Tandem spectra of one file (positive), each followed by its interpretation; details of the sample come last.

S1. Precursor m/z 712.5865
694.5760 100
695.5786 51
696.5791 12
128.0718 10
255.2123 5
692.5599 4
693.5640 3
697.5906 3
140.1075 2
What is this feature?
Formula only (level 4): C45H77NO5, [M+H]+. RT = 8.9 min.
Assigned peaks: 128.0718: C6H10NO2+; 255.2123: C19H27+; 694.5760: C45H76NO4+ loss of H2O

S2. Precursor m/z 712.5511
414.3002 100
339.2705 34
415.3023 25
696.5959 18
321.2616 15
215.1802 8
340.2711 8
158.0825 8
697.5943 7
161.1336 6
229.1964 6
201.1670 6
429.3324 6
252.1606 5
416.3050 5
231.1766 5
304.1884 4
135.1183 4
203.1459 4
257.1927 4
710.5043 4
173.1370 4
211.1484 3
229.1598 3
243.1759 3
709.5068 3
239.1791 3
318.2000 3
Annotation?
Likely formula C44H73NO6 ([M+H]+, ion C44H74NO6+). Class: Steroids and steroid derivatives. Confidence 0.92. RT = 9.8 min.
Possible structures for C44H73NO6 [M+H]+ (probability): 0.48 CCCCCC=CCC=CCCCCCCCC(=O)OC1CCC2(C)C(CCC3C2CC(O)C2(C)C(C(C)CCC(=O)NCC(=O)O)CCC32)C1; 0.52 other
Assigned peaks: 135.1183: C10H15+; 158.0825: C7H12NO3+; 161.1336: C12H17+; 203.1459: C14H19O+; 215.1802: C16H23+; 229.1964: C17H25+; 231.1766: C16H23O+; 252.1606: C14H22NO3+; 339.2705: C24H35O+; 414.3002: C26H40NO3+

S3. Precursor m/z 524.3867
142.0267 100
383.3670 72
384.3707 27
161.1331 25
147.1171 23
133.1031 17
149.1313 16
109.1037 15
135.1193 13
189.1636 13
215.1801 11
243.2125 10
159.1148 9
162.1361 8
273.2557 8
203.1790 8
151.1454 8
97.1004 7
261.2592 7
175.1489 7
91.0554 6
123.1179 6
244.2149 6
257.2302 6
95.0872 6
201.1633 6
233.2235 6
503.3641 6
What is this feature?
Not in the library, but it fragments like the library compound (CC(C)CCCC(C)C1CCC2C3CC=C4CC(OP(=O)(O)OCCN)CCC4(C)C3CCC12C) offset by +14.0157 = +CH2. That gives C30H54NO4P ([M+H]+). Reads as one more CH2 (methylated form or homolog). The scaffold is a hypothesis. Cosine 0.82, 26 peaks. RT = 8.3 min.
Assigned peaks: 91.0554: C7H7+; 95.0872: C7H11+; 97.1004: C7H13+; 123.1179: C9H15+; 133.1031: C10H13+; 142.0267: C2H9NO4P+; 147.1171: C11H15+; 149.1313: C11H17+; 161.1331: C12H17+; 175.1489: C13H19+; 189.1636: C14H21+; 201.1633: C15H21+; 203.1790: C15H23+; 215.1801: C16H23+; 243.2125: C18H27+; 261.2592: C19H33+; 273.2557: C20H33+; 383.3670: C28H47+ loss of C2H8NO4P

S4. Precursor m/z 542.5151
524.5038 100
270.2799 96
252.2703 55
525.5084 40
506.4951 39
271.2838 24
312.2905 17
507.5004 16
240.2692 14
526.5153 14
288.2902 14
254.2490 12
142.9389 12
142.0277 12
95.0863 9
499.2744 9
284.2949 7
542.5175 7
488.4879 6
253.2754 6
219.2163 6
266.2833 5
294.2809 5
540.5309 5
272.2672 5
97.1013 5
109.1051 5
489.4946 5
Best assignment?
Likely formula C33H67NO4 ([M+H]+, ion C33H68NO4+). Class: Sphingolipids. Confidence 0.98. RT = 9.8 min.
Assigned peaks: 95.0863: C7H11+; 97.1013: C7H13+; 240.2692: C16H34N+; 252.2703: C17H34N+; 254.2490: C16H32NO+; 266.2833: C18H36N+; 270.2799: C17H36NO+; 284.2949: C18H38NO+; 288.2902: C17H38NO2+; 294.2809: C19H36NO+; 312.2905: C19H38NO2+; 488.4879: C33H62NO+ loss of 3 H2O; 506.4951: C33H64NO2+ loss of 2 H2O; 524.5038: C33H66NO3+ loss of H2O; 542.5175: precursor

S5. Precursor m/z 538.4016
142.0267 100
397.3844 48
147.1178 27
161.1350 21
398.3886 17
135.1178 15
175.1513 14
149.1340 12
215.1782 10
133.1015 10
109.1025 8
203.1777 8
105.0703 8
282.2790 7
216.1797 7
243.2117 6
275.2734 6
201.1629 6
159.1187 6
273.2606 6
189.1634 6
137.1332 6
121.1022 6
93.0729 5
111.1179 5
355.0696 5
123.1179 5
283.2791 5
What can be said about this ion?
Level 3: C31H56NO4P | [M+H]+ | C12CC=C3CC(OP(=O)(O)OCCN)CCC3(C)C1CCC1(C)C(C(C)CCC(CC)C(C)C)CCC21 or isomer. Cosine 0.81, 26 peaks. RT = 8.7 min.
Assigned peaks: 105.0703: C8H9+; 109.1025: C8H13+; 121.1022: C9H13+; 123.1179: C9H15+; 133.1015: C10H13+; 135.1178: C10H15+; 137.1332: C10H17+; 142.0267: C2H9NO4P+; 147.1178: C11H15+; 149.1340: C11H17+; 159.1187: C12H15+; 189.1634: C14H21+; 201.1629: C15H21+; 203.1777: C15H23+; 215.1782: C16H23+; 243.2117: C18H27+; 397.3844: C29H49+ loss of C2H8NO4P

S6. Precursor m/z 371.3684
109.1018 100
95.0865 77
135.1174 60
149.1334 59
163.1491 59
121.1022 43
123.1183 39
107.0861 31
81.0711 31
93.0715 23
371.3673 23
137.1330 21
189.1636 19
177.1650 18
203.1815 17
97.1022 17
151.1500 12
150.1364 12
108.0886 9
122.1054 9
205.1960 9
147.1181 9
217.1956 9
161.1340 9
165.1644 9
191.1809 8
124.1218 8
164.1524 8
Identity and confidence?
Ion formula C27H47+; adduct and structure open. Class: Steroids and steroid derivatives. Confidence 1.00. RT = 10.5 min.
Assigned peaks: 81.0711: C6H9+; 93.0715: C7H9+; 95.0865: C7H11+; 97.1022: C7H13+; 107.0861: C8H11+; 109.1018: C8H13+; 121.1022: C9H13+; 123.1183: C9H15+; 135.1174: C10H15+; 137.1330: C10H17+; 147.1181: C11H15+; 149.1334: C11H17+; 151.1500: C11H19+; 161.1340: C12H17+; 163.1491: C12H19+; 165.1644: C12H21+; 177.1650: C13H21+ loss of C14H26; 189.1636: C14H21+ loss of C13H26; 191.1809: C14H23+ loss of C13H24; 203.1815: C15H23+ loss of C12H24; 205.1960: C15H25+ loss of C12H22; 217.1956: C16H25+ loss of C11H22; 371.3673: precursor

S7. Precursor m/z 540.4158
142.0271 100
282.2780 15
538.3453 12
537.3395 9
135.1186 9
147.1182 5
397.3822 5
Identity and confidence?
Likely formula C31H58NO4P ([M+H]+, ion C31H59NO4P+). Confidence 0.96. RT = 9.1 min.
Possible structures for C31H58NO4P [M+H]+ (probability): 0.39 CCC(CCC(C)C1CCC2C3CCC4CC(OP(=O)(O)OCCN)CCC4(C)C3CCC12C)C(C)C; 0.61 other
Assigned peaks: 135.1186: C10H15+; 142.0271: C2H9NO4P+; 147.1182: C11H15+; 282.2780: C18H36NO+; 397.3822: C29H49+ loss of C2H10NO4P

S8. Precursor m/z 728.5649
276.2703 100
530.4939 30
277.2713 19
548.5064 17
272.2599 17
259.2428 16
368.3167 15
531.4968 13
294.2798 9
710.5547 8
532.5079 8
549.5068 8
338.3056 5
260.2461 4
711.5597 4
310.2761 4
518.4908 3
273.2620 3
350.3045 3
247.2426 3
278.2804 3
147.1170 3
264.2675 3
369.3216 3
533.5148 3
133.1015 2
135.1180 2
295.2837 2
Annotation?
[M+H]+ of HexCer 35:2;O3, C41H77NO9. Confidence 0.96. RT = 9.4 min.
Assigned peaks: 259.2428: C19H31+; 272.2599: C16H34NO2+; 276.2703: C19H34N+; 294.2798: C19H36NO+; 338.3056: C21H40NO2+; 368.3167: C22H42NO3+; 530.4939: C35H64NO2+ loss of C6H14O7; 532.5079: C35H66NO2+ loss of C6H12O7; 548.5064: C35H66NO3+ loss of C6H12O6; 710.5547: C41H76NO8+ loss of H2O

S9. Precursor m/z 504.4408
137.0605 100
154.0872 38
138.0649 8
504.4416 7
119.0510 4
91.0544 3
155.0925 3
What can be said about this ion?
Ion formula C32H58NO3+; adduct and structure open. Class: Phenols. Confidence 1.00. RT = 9.8 min.
Assigned peaks: 119.0510: C8H7O+; 137.0605: C8H9O2+; 154.0872: C8H12NO2+; 504.4416: precursor

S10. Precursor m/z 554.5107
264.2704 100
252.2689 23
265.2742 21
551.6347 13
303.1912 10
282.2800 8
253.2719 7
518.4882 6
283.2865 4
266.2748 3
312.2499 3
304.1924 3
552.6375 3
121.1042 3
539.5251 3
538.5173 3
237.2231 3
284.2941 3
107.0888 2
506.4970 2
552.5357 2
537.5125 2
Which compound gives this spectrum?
Likely formula C34H67NO4 ([M+H]+, ion C34H68NO4+). Confidence 0.98. RT = 10.2 min.
Assigned peaks: 252.2689: C17H34N+; 264.2704: C18H34N+; 282.2800: C18H36NO+

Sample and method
Organism or sample type: Homo sapiens
MS platform: maXis
Study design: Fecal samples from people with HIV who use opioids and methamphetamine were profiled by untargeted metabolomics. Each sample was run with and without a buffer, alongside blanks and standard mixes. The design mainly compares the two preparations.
Preparation in this study: Feces extracted in 50% MeOH with sulfamethazine, diluted 10x, C18 reversed-phase UHPLC on a Bruker maXis Impact QTOF.
Clinical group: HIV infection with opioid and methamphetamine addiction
Treatment: no buffer
Method: C18 RP-UHPLC, Bruker maXis Impact
Extract: 50% methanol
Material: feces
Data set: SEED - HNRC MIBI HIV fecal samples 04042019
